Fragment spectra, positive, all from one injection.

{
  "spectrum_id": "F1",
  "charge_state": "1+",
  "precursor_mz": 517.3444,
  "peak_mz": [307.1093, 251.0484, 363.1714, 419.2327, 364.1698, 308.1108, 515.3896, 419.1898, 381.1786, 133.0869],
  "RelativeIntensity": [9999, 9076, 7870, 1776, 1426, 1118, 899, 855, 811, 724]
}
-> Likely formula C31H49O4P ([M+H]+, ion C31H50O4P+). Class: Organic phosphoric acids and derivatives. Confidence 0.92. Retention 7.3 min.
Candidates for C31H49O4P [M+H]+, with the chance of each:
  CC(C)OP(=O)(Oc1ccc(C(C)(C)C)cc1C(C)(C)C)Oc1ccc(C(C)(C)C)cc1C(C)(C)C (in silico), p=0.14
  CCCOP(=O)(Oc1ccc(C(C)(C)C)cc1C(C)(C)C)Oc1ccc(C(C)(C)C)cc1C(C)(C)C (in silico), p=0.06
  not listed, p=0.80
Assigned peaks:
  307.1093 C16H20O4P+
  363.1714 C20H28O4P+ (C11H22 lost)

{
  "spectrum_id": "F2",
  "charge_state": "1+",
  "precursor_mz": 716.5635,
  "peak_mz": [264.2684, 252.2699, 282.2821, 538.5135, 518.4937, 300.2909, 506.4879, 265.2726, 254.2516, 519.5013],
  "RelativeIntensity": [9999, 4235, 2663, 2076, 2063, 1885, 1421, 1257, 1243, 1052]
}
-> Likely formula C40H77NO9 ([M+H]+, ion C40H78NO9+). Class: Sphingolipids. Confidence 0.94. Retention 7.3 min.
Assigned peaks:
  252.2699 C17H34N+
  264.2684 C18H34N+
  300.2909 C18H38NO2+
  506.4879 C37H62+•
  518.4937 C34H64NO2+ (C6H14O7 lost)
  538.5135 C38H66O+•

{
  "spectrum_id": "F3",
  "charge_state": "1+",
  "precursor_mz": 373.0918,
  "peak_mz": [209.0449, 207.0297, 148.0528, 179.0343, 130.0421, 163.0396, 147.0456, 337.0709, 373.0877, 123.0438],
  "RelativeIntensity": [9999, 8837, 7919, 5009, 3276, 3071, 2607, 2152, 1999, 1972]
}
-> Likely formula C19H16O8 ([M+H]+, ion C19H17O8+). Confidence 0.96. Retention 2.2 min.
Candidates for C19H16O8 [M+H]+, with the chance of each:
  COc1c2c(cc3ccc(=O)oc13)OC(c1ccc(O)c(O)c1)C(CO)O2, p=0.12
  COc1cc2ccc(=O)oc2c2c1OC(c1ccc(O)c(O)c1)C(CO)O2 (in silico), p=0.06
  COc1cc2ccc(=O)oc2c2c1OC(CO)C(c1ccc(O)c(O)c1)O2 (in silico), p=0.04
  not listed, p=0.78
Assigned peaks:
  123.0438 C7H7O2+
  130.0421 C9H6O+•
  148.0528 C9H8O2+•
  163.0396 C9H7O3+
  179.0343 C9H7O4+ (C10H10O4 lost)
  207.0297 C10H7O5+ (C9H10O3 lost)
  209.0449 C10H9O5+ (C9H8O3 lost)
  337.0709 C19H13O6+ (2 H2O lost)

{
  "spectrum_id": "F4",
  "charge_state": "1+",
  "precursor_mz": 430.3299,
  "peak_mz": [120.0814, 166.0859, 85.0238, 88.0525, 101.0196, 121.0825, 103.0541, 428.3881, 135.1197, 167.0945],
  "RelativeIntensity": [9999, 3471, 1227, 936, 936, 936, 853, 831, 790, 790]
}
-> Composition C27H44NO3+; not identified further. Confidence 0.99. Retention 6.2 min.
Assigned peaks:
  103.0541 C8H7+
  120.0814 C8H10N+
  166.0859 C9H12NO2+

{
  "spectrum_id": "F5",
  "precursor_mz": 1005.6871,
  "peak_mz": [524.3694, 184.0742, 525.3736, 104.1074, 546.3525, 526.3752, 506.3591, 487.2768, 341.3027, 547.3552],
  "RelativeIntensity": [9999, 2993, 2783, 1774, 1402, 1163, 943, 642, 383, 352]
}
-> Not annotated. Retention 4.3 min.

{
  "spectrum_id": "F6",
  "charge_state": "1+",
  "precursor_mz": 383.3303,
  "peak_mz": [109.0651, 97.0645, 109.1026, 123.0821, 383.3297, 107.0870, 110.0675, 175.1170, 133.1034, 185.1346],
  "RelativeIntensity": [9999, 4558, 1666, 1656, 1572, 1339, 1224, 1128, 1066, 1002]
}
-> Composition C27H43O+; not identified further. Confidence 1.00. Retention 7.4 min.
Candidates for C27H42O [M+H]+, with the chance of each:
  CC(C)=CCCC(C)C1CCC2C3CC=C4CC(=O)CCC4(C)C3CCC12C, p=0.30
  CCC(C)C=CC(C)C1CCC2C3CCC4=CC(=O)CCC4(C)C3CCC12C, p=0.06
  not listed, p=0.64
Assigned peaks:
  97.0645 C6H9O+
  109.0651 C7H9O+
  109.1026 C8H13+
  383.3297 precursor

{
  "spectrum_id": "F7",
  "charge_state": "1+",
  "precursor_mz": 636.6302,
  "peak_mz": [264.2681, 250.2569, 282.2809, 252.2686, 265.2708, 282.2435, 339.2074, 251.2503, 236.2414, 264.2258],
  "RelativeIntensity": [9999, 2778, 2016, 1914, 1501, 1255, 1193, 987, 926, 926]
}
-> [M+H]+ of Cer 18:1;O2/23:0, C41H81NO3 (rule-based lipid annotation). Retention 7.0 min.
Assigned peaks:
  252.2686 C17H34N+
  264.2681 C18H34N+
  282.2435 C17H32NO2+
  282.2809 C18H36NO+

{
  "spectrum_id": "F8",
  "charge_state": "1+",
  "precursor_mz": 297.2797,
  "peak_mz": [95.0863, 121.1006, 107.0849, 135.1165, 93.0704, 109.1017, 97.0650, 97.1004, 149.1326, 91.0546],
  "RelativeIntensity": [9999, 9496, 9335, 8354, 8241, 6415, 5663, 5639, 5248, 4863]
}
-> Composition C19H37O2+; not identified further. Class: Fatty Acyls. Confidence 1.00. Retention 5.7 min.
Assigned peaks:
  91.0546 C7H7+
  93.0704 C7H9+
  95.0863 C7H11+
  97.0650 C6H9O+
  107.0849 C8H11+ (C11H26O2 lost)
  109.1017 C8H13+ (C11H24O2 lost)
  121.1006 C9H13+ (C10H24O2 lost)
  135.1165 C10H15+ (C9H22O2 lost)
  149.1326 C11H17+ (C8H20O2 lost)

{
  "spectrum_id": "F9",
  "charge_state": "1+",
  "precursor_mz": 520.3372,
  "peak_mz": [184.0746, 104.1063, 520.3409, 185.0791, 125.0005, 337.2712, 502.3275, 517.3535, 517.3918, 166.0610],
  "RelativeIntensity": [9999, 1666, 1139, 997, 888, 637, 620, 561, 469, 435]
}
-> [M+H]+ of LPC 18:2, C26H50NO7P (rule-based lipid annotation). Double-bond position and branching are not determined. Retention 3.4 min.
Assigned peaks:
  104.1063 C5H14NO+
  125.0005 C2H6O4P+
  184.0746 C5H15NO4P+
  520.3409 precursor

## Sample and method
Organism or sample type: Mus musculus
MS platform: impact
Material: feces
Genotype: ApoE knockout
Study: ApoE-Knockout Mice Hypoxia Antibiotics
MassIVE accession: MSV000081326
